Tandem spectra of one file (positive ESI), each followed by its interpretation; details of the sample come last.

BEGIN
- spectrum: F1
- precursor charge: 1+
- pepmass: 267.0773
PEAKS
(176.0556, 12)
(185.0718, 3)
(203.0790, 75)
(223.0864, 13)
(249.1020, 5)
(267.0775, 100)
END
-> C10H16N2NaO3S+; most likely C10H16N2O3S as [M+Na]+. No structure assigned. Another ion of the same compound would help confirm this. Elutes at 17 s.
Assigned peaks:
  176.0556 = C7H9N2NaO2+•
  185.0718 = C6H14N2NaOS+ (C4H2O2 lost)
  203.0790 = C9H12N2NaO2+ (CH4OS lost)
  267.0775 = precursor

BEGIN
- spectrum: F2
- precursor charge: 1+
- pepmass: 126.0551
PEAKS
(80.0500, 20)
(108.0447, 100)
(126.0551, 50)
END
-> The ion is C6H8NO2+. Elutes at 21 s.
Assigned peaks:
  80.0500 = C5H6N+ (CH2O2 lost)
  108.0447 = C6H6NO+ (H2O lost)
  126.0551 = precursor

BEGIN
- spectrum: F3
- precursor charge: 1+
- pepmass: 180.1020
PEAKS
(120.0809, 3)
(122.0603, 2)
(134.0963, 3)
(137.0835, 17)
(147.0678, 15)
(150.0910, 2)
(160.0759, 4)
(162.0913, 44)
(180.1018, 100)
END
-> Level 3: related to the [M+H]+ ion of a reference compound, CCCNc1ccc(OC)cc1, with +O -H2 (+13.9793 Da). 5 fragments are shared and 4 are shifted. Formula C10H13NO2, [M+H]+. The scaffold is a hypothesis. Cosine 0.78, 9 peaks. Elutes at 16 s.
Assigned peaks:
  120.0809 = C8H10N+ (C2H4O2 lost)
  137.0835 = C8H11NO+•
  147.0678 = C9H9NO+•
  162.0913 = C10H12NO+ (H2O lost)
  180.1018 = precursor

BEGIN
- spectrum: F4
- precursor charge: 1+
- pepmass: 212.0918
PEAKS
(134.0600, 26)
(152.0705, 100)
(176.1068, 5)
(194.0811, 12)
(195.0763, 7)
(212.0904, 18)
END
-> C10H14NO4+; most likely C10H13NO4 as [M+H]+. No structure assigned. Elutes at 16 s.
Candidates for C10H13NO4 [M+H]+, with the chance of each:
  0.08 CC(=O)OCc1c(CO)cnc(C)c1O
  0.03 CC(=O)OCc1cnc(C)c(O)c1CO (in silico)
  0.89 other
Assigned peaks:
  134.0600 = C8H8NO+ (C2H6O3 lost)
  152.0705 = C8H10NO2+ (C2H4O2 lost)
  194.0811 = C10H12NO3+ (H2O lost)
  212.0904 = precursor

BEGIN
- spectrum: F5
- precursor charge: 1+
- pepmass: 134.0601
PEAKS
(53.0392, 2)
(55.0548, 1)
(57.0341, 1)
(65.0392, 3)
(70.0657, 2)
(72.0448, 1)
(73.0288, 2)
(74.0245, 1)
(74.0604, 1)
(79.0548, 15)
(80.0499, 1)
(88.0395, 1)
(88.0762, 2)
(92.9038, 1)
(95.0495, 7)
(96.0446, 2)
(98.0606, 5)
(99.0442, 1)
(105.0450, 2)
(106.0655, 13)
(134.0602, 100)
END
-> The ion is C8H8NO+. May be an in-source fragment. Elutes at 16 s.
Assigned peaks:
  53.0392 = C4H5+ (C4H3NO lost)
  57.0341 = C3H5O+ (C5H3N lost)
  65.0392 = C5H5+ (C3H3NO lost)
  79.0548 = C6H7+ (C2HNO lost)
  80.0499 = C5H6N+ (C3H2O lost)
  95.0495 = C6H7O+ (C2HN lost)
  96.0446 = C5H6NO+ (C3H2 lost)
  106.0655 = C7H8N+ (CO lost)
  134.0602 = precursor

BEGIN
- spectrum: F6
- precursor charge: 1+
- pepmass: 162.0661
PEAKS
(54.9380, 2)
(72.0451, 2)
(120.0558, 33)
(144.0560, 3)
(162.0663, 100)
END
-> C8H8N3O+; most likely C8H7N3O as [M+H]+. No structure assigned. Elutes at 32 s.
Candidates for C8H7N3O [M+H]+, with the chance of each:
  0.07 N-(4-cyano-2-pyridinyl)acetamide, CC(=O)Nc1cc(C#N)ccn1
  0.05 N-(5-cyano-2-pyridinyl)acetamide, CC(=O)Nc1ccc(C#N)cn1
  0.05 N-(2-cyano-4-pyridinyl)acetamide, CC(=O)Nc1ccnc(C#N)c1
  0.83 other
Assigned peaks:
  120.0558 = C6H6N3+ (C2H2O lost)
  144.0560 = C8H6N3+ (H2O lost)
  162.0663 = precursor

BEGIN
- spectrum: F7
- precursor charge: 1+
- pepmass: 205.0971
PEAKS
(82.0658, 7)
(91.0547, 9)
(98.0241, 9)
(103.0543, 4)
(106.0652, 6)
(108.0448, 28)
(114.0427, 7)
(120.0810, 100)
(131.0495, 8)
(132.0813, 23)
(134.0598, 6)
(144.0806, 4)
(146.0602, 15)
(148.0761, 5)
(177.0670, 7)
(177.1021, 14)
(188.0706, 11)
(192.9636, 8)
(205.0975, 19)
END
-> C11H13N2O2+; most likely C11H12N2O2 as [M+H]+. No structure assigned. Elutes at 37 s.
Candidates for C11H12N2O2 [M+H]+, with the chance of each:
  0.42 O=C1CNC(=O)C(Cc2ccccc2)N1
  0.58 other
Assigned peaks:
  82.0658 = C5H8N+ (C6H5NO2 lost)
  91.0547 = C7H7+ (C4H6N2O2 lost)
  98.0241 = C4H4NO2+ (C7H9N lost)
  103.0543 = C8H7+ (C3H6N2O2 lost)
  106.0652 = C7H8N+ (C4H5NO2 lost)
  108.0448 = C6H6NO+ (C5H7NO lost)
  120.0810 = C8H10N+ (C3H3NO2 lost)
  131.0495 = C9H7O+ (C2H6N2O lost)
  132.0813 = C9H10N+ (C2H3NO2 lost)
  134.0598 = C8H8NO+ (C3H5NO lost)
  144.0806 = C10H10N+ (CH3NO2 lost)
  146.0602 = C9H8NO+ (C2H5NO lost)
  148.0761 = C9H10NO+ (C2H3NO lost)
  177.0670 = C9H9N2O2+ (C2H4 lost)
  177.1021 = C10H13N2O+ (CO lost)
  188.0706 = C11H10NO2+ (NH3 lost)
  205.0975 = precursor

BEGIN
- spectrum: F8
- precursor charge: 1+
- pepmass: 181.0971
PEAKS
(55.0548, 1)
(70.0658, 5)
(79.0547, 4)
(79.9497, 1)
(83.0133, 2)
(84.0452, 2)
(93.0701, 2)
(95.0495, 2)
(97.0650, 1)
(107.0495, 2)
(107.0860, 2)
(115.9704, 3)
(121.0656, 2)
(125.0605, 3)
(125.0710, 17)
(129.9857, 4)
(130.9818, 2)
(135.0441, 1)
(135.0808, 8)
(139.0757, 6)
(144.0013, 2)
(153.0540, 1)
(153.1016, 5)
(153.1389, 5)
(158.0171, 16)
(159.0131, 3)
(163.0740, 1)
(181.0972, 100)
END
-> The ion is C9H13N2O2+. Elutes at 28 s.
Assigned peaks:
  55.0548 = C4H7+ (C5H6N2O2 lost)
  70.0658 = C4H8N+ (C5H5NO2 lost)
  79.0547 = C6H7+ (C3H6N2O2 lost)
  83.0133 = C4H3O2+ (C5H10N2 lost)
  84.0452 = C4H6NO+ (C5H7NO lost)
  93.0701 = C7H9+ (C2H4N2O2 lost)
  95.0495 = C6H7O+ (C3H6N2O lost)
  97.0650 = C6H9O+ (C3H4N2O lost)
  107.0495 = C7H7O+ (C2H6N2O lost)
  107.0860 = C8H11+ (CH2N2O2 lost)
  121.0656 = C8H9O+ (CH4N2O lost)
  125.0605 = C7H9O2+ (C2H4N2 lost)
  125.0710 = C6H9N2O+ (C3H4O lost)
  135.0441 = C8H7O2+ (CH6N2 lost)
  139.0757 = C8H11O2+ (CH2N2 lost)
  153.1016 = C8H13N2O+ (CO lost)
  181.0972 = precursor

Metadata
Organisms in the study include: Botrytis cinerea, Bacillus subtilis
Acquired on: Q Exactive HF
Method: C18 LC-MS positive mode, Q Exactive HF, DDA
Title: Botrytis-Bacillus - Interaction
Repository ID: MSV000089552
